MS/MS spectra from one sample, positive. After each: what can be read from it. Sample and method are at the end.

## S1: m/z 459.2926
strong (>30%): 459.2929 [precursor]
medium (5-30%): 401.2880 [C20H42NaO6+]
weak (<5%): 191.8792 248.1735 248.9027
Result: Composition C22H44NaO8+; not identified further. Confidence 0.95. Retention 6.0 min.

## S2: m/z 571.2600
strong (>30%): 155.0702 [C8H11O3+]
medium (5-30%): 85.0287 [C4H5O2+] 95.0490 [C6H7O+] 99.0441 [C5H7O2+] 125.0601 [C7H9O2+] 141.0543 [C7H9O3+]
weak (<5%): 75.0443 81.0339 89.0597 109.0284 [C6H5O2+] 113.0597 127.0754 [C7H11O2+] 159.0654 173.0813 [C8H13O4+] 332.0441 482.2724 559.0820
Result: Ion C24H43O15+, likely [M+H]+ of C24H42O15; structure open. Confidence 0.75. Retention 6.2 min.
Possible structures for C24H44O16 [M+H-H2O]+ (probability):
COCC1OC(OC2C(COC)OC(OC3C(COC)OC(O)C(OC)C3O)C(OC)C2O)C(OC)C(O)C1O 0.14
COCC1OC(OC2C(COC)OC(OC3C(COC)OC(O)C(O)C3OC)C(O)C2OC)C(O)C(OC)C1O 0.06
COC1C(O)OC(CO)C(OC2OC(CO)C(OC3OC(CO)C(O)C(OC)C3OC)C(OC)C2OC)C1OC 0.04
something else 0.76

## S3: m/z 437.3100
strong (>30%): 71.0858 [C5H11+] 85.1013 [C6H13+] 89.0598 [C4H9O2+] 103.0389 [C4H7O3+] 103.0754 [C5H11O2+]
medium (5-30%): 57.0704 [C4H9+] 59.0496 [C3H7O+] 83.0857 [C6H11+] 87.0442 [C4H7O2+] 131.0701 [C6H11O3+] 133.0854 [C6H13O3+] 147.1014 [C7H15O3+] 177.1121 [C8H17O4+]
weak (<5%): 99.1166 107.0703 141.1635 147.0658 163.0969 175.0975
Result: Ion C22H45O8+, likely [M+H]+ of C22H44O8; structure open. Confidence 0.97. Retention 6.0 min.
Possible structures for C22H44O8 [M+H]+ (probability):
CCCCCCCCCCOCCOCCOCCOCCOCCOCC(=O)O 0.23
something else 0.77

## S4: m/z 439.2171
strong (>30%): 59.0496 [C3H7O+] 87.0441 [C4H7O2+] 95.0490 [C6H7O+] 99.0440 [C5H7O2+] 119.0702 [C5H11O3+] 141.0547 [C7H9O3+] 155.0704 [C8H11O3+]
medium (5-30%): 73.0651 [C4H9O+] 75.0443 [C3H7O2+] 81.0338 [C5H5O+] 85.0286 [C4H5O2+] 89.0599 [C4H9O2+] 109.0285 [C6H5O2+] 111.0438 [C6H7O2+] 113.0597 [C6H9O2+] 125.0600 [C7H9O2+] 127.0388 [C6H7O3+] 127.0749 [C7H11O2+] 143.0698 [C7H11O3+] 159.0651 [C7H11O4+] 173.0812 [C8H13O4+] 199.0957 [C10H15O4+] 217.1075 [C10H17O5+] 353.1678
weak (<5%): 71.0860 [C5H11+] 97.0285 [C5H5O2+] 133.0859 [C6H13O3+] 156.0733
Result: Ion formula probably C19H35O11+. Confidence 0.81. Retention 5.8 min.

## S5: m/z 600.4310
strong (>30%): 89.0597 [C4H9O2+] 103.0390 [C4H7O3+]
medium (5-30%): 57.0704 [C4H9+] 59.0496 [C3H7O+] 71.0859 [C5H11+] 73.0651 [C4H9O+] 85.1013 [C6H13+] 87.0443 [C4H7O2+] 103.0752 [C5H11O2+] 117.0909 [C6H13O2+] 133.0860 [C6H13O3+] 147.0657 [C6H11O4+] 177.1128 [C8H17O4+] 243.2306
weak (<5%): 52.0460 83.0292 99.1171 [C7H15+] 123.1085 131.0701 155.1807 163.0969 235.1173 [C10H19O6+] 553.8489 577.3051
Result: Ion C29H62NO11+, likely [M+NH4]+ of C29H58O11; structure open. Confidence 0.99. Retention 6.6 min.
Possible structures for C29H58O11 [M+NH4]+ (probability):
CCCCCCCCCCCOCCOCCOCCOCCOCCOCCOCCOCCOCC(=O)O (in silico) 0.19
something else 0.81

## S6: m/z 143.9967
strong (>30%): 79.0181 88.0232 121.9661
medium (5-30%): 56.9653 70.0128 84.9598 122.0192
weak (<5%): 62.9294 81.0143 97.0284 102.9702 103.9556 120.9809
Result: Unknown. Retention 6.1 min.

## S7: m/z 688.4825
strong (>30%): 89.0597 [C4H9O2+] 103.0390 [C4H7O3+]
medium (5-30%): 57.0704 [C4H9+] 71.0858 [C5H11+] 73.0649 [C4H9O+] 85.1014 [C6H13+] 87.0442 [C4H7O2+] 117.0911 [C6H13O2+] 131.0702 [C6H11O3+] 133.0859 [C6H13O3+] 147.0642 177.1119 [C8H17O4+]
weak (<5%): 59.0494 [C3H7O+] 99.1168 [C7H15+] 225.0727 243.2315 [C15H31O2+] 356.7711
Result: Ion C33H70NO13+, likely [M+NH4]+ of C33H66O13; structure open. Confidence 1.00. Retention 6.6 min.
Possible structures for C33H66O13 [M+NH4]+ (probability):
CCCCCCCCCCCOCCOCCOCCOCCOCCOCCOCCOCCOCCOCCOCC(=O)O (in silico) 0.19
something else 0.81

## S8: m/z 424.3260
strong (>30%): 57.0703 [C4H9+] 71.0859 [C5H11+] 85.1013 [C6H13+] 89.0597 [C4H9O2+] 103.0390 [C4H7O3+] 103.0753 [C5H11O2+]
medium (5-30%): 59.0496 [C3H7O+] 81.0337 [C5H5O+] 87.0443 [C4H7O2+] 95.0491 [C6H7O+] 97.1013 [C7H13+] 99.0440 [C5H7O2+] 109.0282 [C6H5O2+] 121.0858 [C5H13O3+] 131.0702 [C6H11O3+] 133.0859 [C6H13O3+] 141.0543 [C7H9O3+] 147.0651 [C6H11O4+] 155.0702 [C8H11O3+] 207.1230 [C9H19O5+] 209.1378 [C9H21O5+] 235.1179 253.1270 407.3004 [C21H43O7+]
weak (<5%): 83.0855 [C6H11+] 85.0285 [C4H5O2+] 90.9768 97.0284 [C5H5O2+]
Result: Ion C21H46NO7+, likely [M+NH4]+ of C21H42O7; structure open. Confidence 0.93. Retention 6.2 min.
Possible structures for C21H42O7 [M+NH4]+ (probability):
CCCCCCCCCCCOCCOCCOCCOCCOCC(=O)O 0.50
something else 0.50

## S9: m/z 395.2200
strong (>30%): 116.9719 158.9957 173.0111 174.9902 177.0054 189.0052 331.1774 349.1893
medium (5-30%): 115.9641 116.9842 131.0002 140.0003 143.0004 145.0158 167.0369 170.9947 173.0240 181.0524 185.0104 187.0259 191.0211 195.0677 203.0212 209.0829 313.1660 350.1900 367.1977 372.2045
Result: No annotation. Retention 8.1 min.

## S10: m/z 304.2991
strong (>30%): 304.2991 [precursor]
medium (5-30%): 80.0493 [C5H6N+] 90.9768
weak (<5%): 59.0680
Result: Composition C21H38N+; not identified further. Confidence 0.98. Retention 8.8 min.

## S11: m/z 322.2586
strong (>30%): 71.0858 [C5H11+] 85.1014 [C6H13+] 103.0390 [C4H7O3+]
medium (5-30%): 57.0704 [C4H9+] 59.0497 [C3H7O+] 75.9356 83.0857 [C6H11+] 87.0440 [C4H7O2+] 89.0595 [C4H9O2+] 103.0754 [C5H11O2+] 107.0703 [C4H11O3+] 107.9811 119.0701 [C5H11O3+] 147.0652 [C6H11O4+] 165.0758 [C6H13O5+] 166.1823 177.8063
Result: Composition C16H36NO5+; not identified further. Confidence 0.99. Retention 5.8 min.

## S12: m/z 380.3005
strong (>30%): 57.0703 [C4H9+] 71.0858 [C5H11+] 85.1012 [C6H13+] 87.0441 [C4H7O2+] 99.0440 [C5H7O2+] 103.0389 [C4H7O3+] 155.0702 [C8H11O3+] 163.0964 [C7H15O4+] 209.1021 [C8H17O6+]
medium (5-30%): 59.0496 [C3H7O+] 75.0443 [C3H7O2+] 77.0601 [C3H9O2+] 81.0337 [C5H5O+] 85.0285 [C4H5O2+] 89.0597 [C4H9O2+] 95.0491 [C6H7O+] 97.1013 [C7H13+] 103.0753 [C5H11O2+] 109.0285 [C6H5O2+] 125.0598 [C7H9O2+] 127.0390 [C6H7O3+] 141.0547 [C7H9O3+] 147.1016 [C7H15O3+] 165.1123 [C7H17O4+] 191.0915 [C8H15O5+] 363.2752 [C19H39O6+]
weak (<5%): 127.0749 173.0808
Result: Ion C19H42NO6+, likely [M+NH4]+ of C19H38O6; structure open. Confidence 0.93. Retention 6.3 min.
Possible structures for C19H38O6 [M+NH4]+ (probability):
2-[2-[2-(2-undecoxyethoxy)ethoxy]ethoxy]acetic acid, CCCCCCCCCCCOCCOCCOCCOCC(=O)O 0.41
something else 0.59

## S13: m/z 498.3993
strong (>30%): 57.0703 [C4H9+] 85.1012 [C6H13+] 89.0597 [C4H9O2+] 103.0390 [C4H7O3+] 133.0859 [C6H13O3+]
medium (5-30%): 59.0496 [C3H7O+] 71.0858 [C5H11+] 87.0440 [C4H7O2+] 99.1170 [C7H15+] 103.0756 [C5H11O2+] 117.0907 [C6H13O2+] 131.0703 [C6H11O3+] 177.1120 [C8H17O4+] 341.1797 481.3763
weak (<5%): 52.0098 54.0083 97.1013 [C7H13+] 175.0964 181.1452 221.1389 239.1482 242.1412 327.2000 336.3548 359.3399
Result: Ion C25H56NO8+, likely [M+NH4]+ of C25H52O8; structure open. Confidence 0.96. Retention 6.2 min.
Possible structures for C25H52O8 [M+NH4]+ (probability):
CCCCCCCCCCCOCCOCCOCCOCCOCCOCCOCCO 0.43
CCCCCCCCCCOCC(C)OCCOCCOCCOCCOCCOCCO 0.04
something else 0.53

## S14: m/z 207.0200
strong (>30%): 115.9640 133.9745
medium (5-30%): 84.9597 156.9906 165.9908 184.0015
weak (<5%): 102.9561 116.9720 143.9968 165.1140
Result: Unknown. Retention 8.3 min.

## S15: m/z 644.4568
strong (>30%): 89.0596 [C4H9O2+] 103.0389 [C4H7O3+]
medium (5-30%): 57.0703 [C4H9+] 71.0857 [C5H11+] 73.0651 [C4H9O+] 85.1013 [C6H13+] 87.0441 [C4H7O2+] 103.0753 [C5H11O2+] 133.0859 [C6H13O3+] 147.0651 [C6H11O4+]
weak (<5%): 59.0497 [C3H7O+] 75.9509 77.0247 77.9064 101.0917 117.0908 [C6H13O2+] 130.9418 131.0705 [C6H11O3+] 143.0781 155.1784 177.1131 215.9502 243.2310 513.5502
Result: Ion C31H66NO12+, likely [M+NH4]+ of C31H62O12; structure open. Confidence 0.99. Retention 6.6 min.
Possible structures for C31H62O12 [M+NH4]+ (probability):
CCCCCCCCCCCOCCOCCOCCOCCOCCOCCOCCOCCOCCOCC(=O)O 0.49
something else 0.51

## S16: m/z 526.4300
strong (>30%): 89.0597 133.0860 327.2009 [C14H31O8+]
medium (5-30%): 293.9032 315.3093 423.1729 427.0835 474.0756
Result: Ion C27H60NO8+, likely [M+NH4]+ of C27H56O8; structure open. Confidence 0.96. Retention 7.2 min.
Possible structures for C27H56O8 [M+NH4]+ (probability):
CCCCCCCCCCCCCOCCOCCOCCOCCOCCOCCOCCO 0.19
CCCCCCCCCCCC(C)OCCOCCOCCOCCOCCOCCOCCO (in silico) 0.10
something else 0.71

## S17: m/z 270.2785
strong (>30%): 270.2789 [precursor]
medium (5-30%): 57.0703 [C4H9+] 71.0857 [C5H11+]
weak (<5%): 85.1014 [C6H13+]
Result: Composition C17H36NO+; not identified further. Confidence 1.00. Retention 8.2 min.

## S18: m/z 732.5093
strong (>30%): 89.0596 [C4H9O2+] 103.0389 [C4H7O3+]
medium (5-30%): 57.0703 [C4H9+] 71.0857 [C5H11+] 73.0655 [C4H9O+] 85.1014 [C6H13+] 87.0440 [C4H7O2+] 103.0754 [C5H11O2+] 112.9596 117.0908 [C6H13O2+] 133.0858 [C6H13O3+] 144.9192 147.0657 [C6H11O4+] 329.0851 329.3668 385.6653 422.3760 447.3502
Result: Ion C35H74NO14+, likely [M+NH4]+ of C35H70O14; structure open. Confidence 0.98. Retention 6.6 min.
Possible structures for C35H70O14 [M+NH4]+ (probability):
CCCCCCCCCCCOCCOCCOCCOCCOCCOCCOCCOCCOCCOCCOCCOCC(=O)O (in silico) 0.16
CCCCCCCOCCOCCOCCOCCOCCOCCOCCOCCOCCOCCOCCOCC(=O)OC(C)(C)C 0.05
CCCCCCCCCCOCCOCCOCCOCCOCCOCCOCCOCCOCCOCCOCCOCC(=O)OC 0.04
something else 0.75

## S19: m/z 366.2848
strong (>30%): 57.0703 [C4H9+] 59.0496 [C3H7O+] 71.0858 [C5H11+] 85.1013 [C6H13+] 87.0441 [C4H7O2+] 103.0390 [C4H7O3+] 163.0965 [C7H15O4+] 191.0914 [C8H15O5+] 209.1020 [C8H17O6+]
medium (5-30%): 77.0599 [C3H9O2+] 83.0856 [C6H11+] 89.0598 [C4H9O2+] 99.0442 [C5H7O2+] 99.1169 [C7H15+] 103.0753 [C5H11O2+] 107.0703 [C4H11O3+] 133.0861 [C6H13O3+] 147.1017 [C7H15O3+] 155.0703 [C8H11O3+] 165.1125 [C7H17O4+] 349.2584 [C18H37O6+]
weak (<5%): 85.0284 [C4H5O2+] 95.0490 97.1011 [C7H13+] 131.0704 141.0546 [C7H9O3+] 141.1636 [C10H21+] 147.0654
Result: Ion C18H40NO6+, likely [M+NH4]+ of C18H36O6; structure open. Class: Carboxylic acids and derivatives. Confidence 0.99. Retention 5.9 min.
Possible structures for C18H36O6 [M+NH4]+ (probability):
2-[2-[2-(2-decoxyethoxy)ethoxy]ethoxy]acetic acid, CCCCCCCCCCOCCOCCOCCOCC(=O)O 0.44
something else 0.56

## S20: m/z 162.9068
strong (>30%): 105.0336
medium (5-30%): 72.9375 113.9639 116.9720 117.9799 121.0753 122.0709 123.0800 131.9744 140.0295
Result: No confident match or formula. Retention 7.6 min.

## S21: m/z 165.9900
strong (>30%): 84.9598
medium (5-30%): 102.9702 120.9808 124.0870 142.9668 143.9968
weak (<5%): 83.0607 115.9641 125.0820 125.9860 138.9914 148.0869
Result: Unassigned. Retention 7.1 min.

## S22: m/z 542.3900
strong (>30%): 57.0703 [C4H9+] 71.0859 [C5H11+] 85.1013 [C6H13+] 89.0597 [C4H9O2+] 103.0389 [C4H7O3+]
medium (5-30%): 59.0496 [C3H7O+] 83.0855 [C6H11+] 87.0440 [C4H7O2+] 103.0754 [C5H11O2+] 131.0705 [C6H11O3+] 133.0858 [C6H13O3+] 147.0649 [C6H11O4+] 155.0700 [C8H11O3+]
weak (<5%): 85.0284 95.0491 [C6H7O+] 99.0439 99.1166 [C7H15+] 141.1633 [C10H21+] 147.1021 [C7H15O3+] 167.8057 177.1124 [C8H17O4+] 243.8116 301.1528 447.3516
Result: Ion C26H56NO10+, likely [M+NH4]+ of C26H52O10; structure open. Confidence 0.99. Retention 6.0 min.
Possible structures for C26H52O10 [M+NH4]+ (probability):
CCCCCCCCCCOCCOCCOCCOCCOCCOCCOCCOCC(=O)O 0.50
CCCCCCOCCOCCOCCOCCOCCOCCOCCOCC(=O)OC(C)(C)C 0.18
something else 0.32

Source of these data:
Source: Homo sapiens
Instrument: Q Exactive
Preparation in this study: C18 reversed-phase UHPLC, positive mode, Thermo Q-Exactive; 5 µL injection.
Time: 16:00
Method: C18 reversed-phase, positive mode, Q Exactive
Title: SEED - - part 1 Jan 2018
